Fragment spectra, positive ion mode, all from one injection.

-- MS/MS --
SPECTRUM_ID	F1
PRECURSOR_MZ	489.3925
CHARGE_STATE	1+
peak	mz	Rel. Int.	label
1	131.086	5	C10H11+
2	137.097	3	C9H13O+
3	149.096	4	C10H13O+
4	165.091	5	C10H13O2+
5	177.091	15	C11H13O2+
6	191.142	5
7	401.378	4	C28H49O+ (loss of C3H4O3)
8	411.364	3	C29H47O+ (loss of C2H6O3)
9	429.373	76	C29H49O2+ (loss of C2H4O2)
10	489.394	100	precursor
Call: Ion formula C31H53O4+; adduct and structure open. tR 340 s.

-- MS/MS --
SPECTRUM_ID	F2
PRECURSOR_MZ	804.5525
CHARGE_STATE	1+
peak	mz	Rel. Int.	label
1	146.982	1	C2H5NaO4P+
2	184.074	1
3	599.500	2
4	621.483	12
5	745.474	14	C41H71NaO8P+ (loss of C3H9N)
6	746.561	2
7	804.548	100	precursor
Call: C44H80NNaO8P+; most likely C44H80NO8P as [M+Na]+. No structure assigned. tR 353 s.

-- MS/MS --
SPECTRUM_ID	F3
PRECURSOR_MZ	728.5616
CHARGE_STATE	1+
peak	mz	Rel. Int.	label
1	184.073	23	C5H15NO4P+
2	466.344	1
3	545.510	1
4	556.503	5
5	587.501	4	C38H67O4+
6	669.502	2
7	680.494	9
8	717.589	17
9	718.594	1
10	728.555	100	precursor
Call: The ion is best explained as C41H79NO7P+. tR 366 s.

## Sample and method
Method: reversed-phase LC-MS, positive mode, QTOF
Run type: pooled QC
Data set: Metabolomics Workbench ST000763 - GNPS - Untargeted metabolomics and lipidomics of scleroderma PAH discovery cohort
